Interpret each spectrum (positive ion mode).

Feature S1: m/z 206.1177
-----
69.0705  5 C5H9+
79.0550  3
95.0495  4 C6H7O+
96.0813  87 C6H10N+
110.0603  2
136.1121  2
150.1277  2
178.1228  85 C11H16NO+ loss of CO
206.1177  100 C12H16NO2+ (precursor)
-----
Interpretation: The ion is C12H16NO2+. (p = 0.99). Retention time: 181 s.

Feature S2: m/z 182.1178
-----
69.0706  28 C5H9+
70.0656  5 C4H8N+
86.0606  49 C4H8NO+ loss of C6H8O
96.0813  8 C6H10N+ loss of C4H6O2
98.0606  26 C5H8NO+ loss of C5H8O
114.0554  87 C5H8NO2+ loss of C5H8
126.0553  33 C6H8NO2+ loss of C4H8
136.0756  6 C8H10NO+ loss of C2H6O
144.0655  4
154.1231  13 C9H16NO+ loss of CO
164.0347  4
164.0702  4
164.1073  3
182.1178  100 C10H16NO2+ (precursor)
-----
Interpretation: The ion is C10H16NO2+. (p = 1.00). Retention time: 166 s.

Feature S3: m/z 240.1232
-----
71.0499  19 C4H7O+
83.0497  14 C5H7O+
95.0496  11 C6H7O+
111.0444  14 C6H7O2+
112.0760  72 C6H10NO+
113.0599  25 C6H9O2+
114.0917  34 C6H12NO+
128.0710  12 C6H10NO2+
130.0865  13 C6H12NO2+
140.0708  21 C7H10NO2+
156.0660  10 C7H10NO3+ loss of C5H8O
194.1177  11 C11H16NO2+ loss of CH2O2
222.1127  32 C12H16NO3+ loss of H2O
240.1230  100 C12H18NO4+ (precursor)
-----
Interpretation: The ion is C12H18NO4+. (p = 0.99). Retention time: 167 s.

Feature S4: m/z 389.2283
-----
69.0706  4 C5H9+
70.0658  11 C4H8N+
95.0499  3
96.0813  7 C6H10N+
112.0761  25 C6H10NO+
114.0917  100 C6H12NO+
132.1021  10 C6H14NO2+
140.0706  3
226.1439  48 C12H20NO3+
240.1231  6 C12H18NO4+
243.1704  5 C12H23N2O3+
244.1548  7 C12H22NO4+
353.2065  6
371.2178  5
-----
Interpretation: Likely formula C18H32N2O7 ([M+H]+, ion C18H33N2O7+). (p = 0.72). Retention time: 185 s.

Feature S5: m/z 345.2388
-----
69.0706  6 C5H9+
96.0813  10 C6H10N+
101.0603  8 C5H9O2+
114.0917  100 C6H12NO+
115.0758  6 C6H11O2+
130.0865  4 C6H12NO2+
132.1021  5 C6H14NO2+
148.1122  5 C10H14N+
149.1158  5
227.1756  12 C12H23N2O2+
232.1545  17 C11H22NO4+
327.2281  7 C17H31N2O4+ loss of H2O
328.2119  31
345.2398  46 C17H33N2O5+ (precursor)
-----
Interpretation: Likely formula C17H32N2O5 ([M+H]+, ion C17H33N2O5+). Likely class: Fatty Acyls. (p = 0.99). Retention time: 188 s.

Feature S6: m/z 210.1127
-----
55.0186  5 C3H3O+
69.0706  24 C5H9+
79.0548  22 C6H7+
86.0606  63 C4H8NO+
96.0813  100 C6H10N+
97.0653  19 C6H9O+
98.0605  32 C5H8NO+
114.0553  95 C5H8NO2+ loss of C6H8O
114.0916  23 C6H12NO+ loss of C5H4O2
126.0552  28 C6H8NO2+ loss of C5H8O
168.1020  11 C9H14NO2+ loss of C2H2O
182.1178  32 C10H16NO2+ loss of CO
192.1021  7 C11H14NO2+ loss of H2O
210.1126  31 C11H16NO3+ (precursor)
-----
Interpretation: The ion is C11H16NO3+. (p = 1.00). Retention time: 165 s.

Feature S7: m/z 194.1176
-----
56.0502  7 C3H6N+
69.0705  5 C5H9+
79.0548  10 C6H7+
82.0657  14 C5H8N+
96.0813  5 C6H10N+ loss of C5H6O2
97.0653  7 C6H9O+ loss of C5H7NO
98.0605  24 C5H8NO+ loss of C6H8O
110.0604  37 C6H8NO+ loss of C5H8O
124.1123  8 C8H14N+ loss of C3H2O2
134.0966  6 C9H12N+ loss of C2H4O2
152.1071  100 C9H14NO+ loss of C2H2O
166.1227  5 C10H16NO+ loss of CO
176.1071  15 C11H14NO+ loss of H2O
194.1177  22 C11H16NO2+ (precursor)
-----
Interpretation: The ion is C11H16NO2+. (p = 1.00). Retention time: 175 s.

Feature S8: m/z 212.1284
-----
71.0498  49 C4H7O+
96.0812  6 C6H10N+
99.0446  4 C5H7O2+
112.0760  3
114.0917  100 C6H12NO+ loss of C5H6O2
152.1071  6 C9H14NO+ loss of C2H4O2
194.1178  6 C11H16NO2+ loss of H2O
212.1282  38 C11H18NO3+ (precursor)
-----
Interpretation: The ion is C11H18NO3+. (p = 1.00). Retention time: 187 s.

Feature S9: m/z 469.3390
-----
74.0970  16 C4H12N+
95.0496  29 C6H7O+
96.0813  61 C6H10N+
114.0916  100 C6H12NO+
207.1487  18
208.1333  45 C12H18NO2+
225.1593  19
228.1579  16
245.1878  11 C12H25N2O3+
321.2168  16
338.2435  15
339.2278  49
451.3266  62
469.3391  82 C24H45N4O5+ (precursor)
-----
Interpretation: The ion is C24H45N4O5+. This ion alone may not settle the call. (p = 0.92). Retention time: 161 s.

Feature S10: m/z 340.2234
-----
69.0706  4 C5H9+
79.0549  3
96.0813  74 C6H10N+
97.0289  5 C5H5O2+
114.0917  71 C6H12NO+
131.1181  14 C6H15N2O+
164.1071  2
182.1177  55 C10H16NO2+
192.1018  4 C11H14NO2+
209.1288  9 C11H17N2O2+
210.1126  100 C11H16NO3+
227.1758  2
323.1966  3
340.2213  13 C17H30N3O4+ (precursor)
-----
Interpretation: Likely formula C17H29N3O4 ([M+H]+, ion C17H30N3O4+). (p = 0.84). Retention time: 159 s.

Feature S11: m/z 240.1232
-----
81.0341  2
96.0813  12 C6H10N+
99.0445  12 C5H7O2+
109.0286  2
110.0604  2
112.0759  4
114.0917  100 C6H12NO+
127.0394  6 C6H7O3+
194.0823  2
194.1178  3
204.1025  3
222.0764  3
222.1127  5 C12H16NO3+ loss of H2O
240.1225  21 C12H18NO4+ (precursor)
-----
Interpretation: The ion is C12H18NO4+. (p = 1.00). Retention time: 158 s.

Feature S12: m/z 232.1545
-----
57.0706  8 C4H9+
70.0658  11 C4H8N+
71.0498  17 C4H7O+
85.0654  8 C5H9O+
88.0762  4 C4H10NO+
112.0760  100 C6H10NO+
113.0601  3
114.0916  3
130.0864  12 C6H12NO2+
131.0705  5 C6H11O3+
148.0969  15 C6H14NO3+ loss of C5H8O
172.1332  6 C9H18NO2+ loss of C2H4O2
214.1433  5
-----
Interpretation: The ion is C11H22NO4+. (p = 1.00). Retention time: 180 s.

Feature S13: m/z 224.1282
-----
69.0705  10 C5H9+
79.0548  4
95.0497  6 C6H7O+
96.0812  100 C6H10N+
110.0604  12 C6H8NO+
111.0444  5 C6H7O2+
112.0762  3
114.0917  64 C6H12NO+
122.0603  4
160.1122  5 C11H14N+ loss of CH2O2 + H2O
178.1227  47 C11H16NO+ loss of CH2O2
180.1383  6 C11H18NO+ loss of CO2
206.1177  48 C12H16NO2+ loss of H2O
224.1282  17 C12H18NO3+ (precursor)
-----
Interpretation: The ion is C12H18NO3+. (p = 1.00). Retention time: 181 s.

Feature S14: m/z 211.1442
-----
79.0547  3
82.0658  3
97.0653  3
98.0605  12 C5H8NO+
110.0604  18 C6H8NO+
131.0857  3
151.0753  2
152.1070  100 C9H14NO+ loss of C2H5NO
166.1228  6 C10H16NO+ loss of CH3NO
176.1071  23 C11H14NO+ loss of H2O + NH3
194.1177  64 C11H16NO2+ loss of NH3
211.1448  5 C11H19N2O2+ (precursor)
-----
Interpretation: The ion is C11H19N2O2+. (p = 1.00). Retention time: 178 s.

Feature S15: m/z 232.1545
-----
57.0706  21 C4H9+
67.0549  4
84.0813  61 C5H10N+
85.0653  82 C5H9O+
102.0917  79 C5H12NO+
131.0705  3
148.0968  100 C6H14NO3+ loss of C5H8O
186.1489  34 C10H20NO2+ loss of CH2O2
232.1534  7 C11H22NO4+ (precursor)
-----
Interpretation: The ion is C11H22NO4+. Likely class: Carboxylic acids and derivatives. (p = 1.00). Retention time: 193 s.

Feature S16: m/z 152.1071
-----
56.0502  11 C3H6N+ loss of C6H8O
67.0549  31 C5H7+ loss of C4H7NO
68.0501  11 C4H6N+ loss of C5H8O
69.0705  44 C5H9+ loss of C4H5NO
79.0548  8 C6H7+ loss of C3H7NO
81.0705  9 C6H9+ loss of C3H5NO
82.0657  11 C5H8N+ loss of C4H6O
84.0813  12 C5H10N+ loss of C4H4O
96.0449  8 C5H6NO+ loss of C4H8
96.0813  38 C6H10N+ loss of C3H4O
110.0606  8 C6H8NO+ loss of C3H6
110.0967  11 C7H12N+ loss of C2H2O
124.1124  49 C8H14N+ loss of CO
152.1071  100 C9H14NO+ (precursor)
-----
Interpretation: The ion is C9H14NO+. (p = 1.00). Retention time: 158 s.

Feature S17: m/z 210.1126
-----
69.0706  6 C5H9+
96.0813  15 C6H10N+
98.0605  8 C5H8NO+
110.0603  6 C6H8NO+
114.0556  9 C5H8NO2+ loss of C6H8O
126.0547  7 C6H8NO2+ loss of C5H8O
150.0548  12 C8H8NO2+ loss of C3H8O
150.0912  6 C9H12NO+ loss of C2H4O2
164.1068  18 C10H14NO+ loss of CH2O2
166.0501  12 C8H8NO3+ loss of C3H8
168.0654  7 C8H10NO3+ loss of C3H6
182.1178  98 C10H16NO2+ loss of CO
192.1019  14 C11H14NO2+ loss of H2O
210.1125  100 C11H16NO3+ (precursor)
-----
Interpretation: The ion is C11H16NO3+. (p = 1.00). Retention time: 172 s.

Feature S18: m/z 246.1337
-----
86.0606  100 C4H8NO+
100.0761  11 C5H10NO+
101.0601  40 C5H9O2+
111.0445  9 C6H7O2+
114.0917  17 C6H12NO+
118.0867  6 C5H12NO2+
150.0915  40 C9H12NO+ loss of C2H8O4
152.1071  9 C9H14NO+ loss of C2H6O4
178.0864  52 C10H12NO2+ loss of CH8O3
182.1177  10 C10H16NO2+ loss of CH2O2 + H2O
196.0969  11 C10H14NO3+ loss of CH6O2
200.1280  12 C10H18NO3+ loss of CH2O2
210.1127  7 C11H16NO3+ loss of 2 H2O
228.1236  14 C11H18NO4+ loss of H2O
-----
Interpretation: Likely formula C11H19NO5 ([M+H]+, ion C11H20NO5+). Likely class: Carboxylic acids and derivatives. (p = 0.97). Retention time: 169 s.
Ranked candidates for C11H19NO5 [M+H]+: 0.17 6-[(4-methoxy-4-oxobutyl)amino]-6-oxohexanoic acid, COC(=O)CCCNC(=O)CCCCC(=O)O | 0.83 something else

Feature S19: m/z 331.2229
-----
69.0706  4
74.0971  3
96.0813  7 C6H10N+
114.0917  100 C6H12NO+
132.1022  9 C6H14NO2+
154.0871  3
182.0813  4
227.1754  4 C12H23N2O2+
228.1597  23 C12H22NO3+
239.1085  3
244.1547  3
245.1862  14 C12H25N2O3+ loss of C4H6O2
285.1131  3
313.2127  14 C16H29N2O4+ loss of H2O
-----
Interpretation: Likely formula C16H30N2O5 ([M+H]+, ion C16H31N2O5+). (p = 0.84). Retention time: 187 s.

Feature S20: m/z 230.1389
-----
67.0549  34 C5H7+
71.0498  48 C4H7O+
86.0606  7 C4H8NO+
87.0447  3
95.0497  11 C6H7O+
104.0711  7 C4H10NO2+
114.0917  100 C6H12NO+
127.0756  16 C7H11O2+
152.1070  2
180.1021  5 C10H14NO2+ loss of CH6O2
194.1178  3
198.1127  3
212.1283  31 C11H18NO3+ loss of H2O
230.1373  2 C11H20NO4+ (precursor)
-----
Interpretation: Likely formula C11H19NO4 ([M+H]+, ion C11H20NO4+). (p = 0.88). Retention time: 187 s.
Ranked candidates for C11H19NO4 [M+H]+: 0.12 CC(=O)CCC(=O)NCCCCCC(=O)O (in silico) | 0.88 something else

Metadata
Source given for the study: environmental samples
MS platform: Q Exactive HF
Preparation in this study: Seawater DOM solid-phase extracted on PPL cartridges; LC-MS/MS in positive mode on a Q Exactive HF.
Extract: PPL solid-phase extraction
Material: seawater dissolved organic matter
Setting: incubation experiment E1
Method: LC-MS/MS positive mode, Q Exactive HF
Data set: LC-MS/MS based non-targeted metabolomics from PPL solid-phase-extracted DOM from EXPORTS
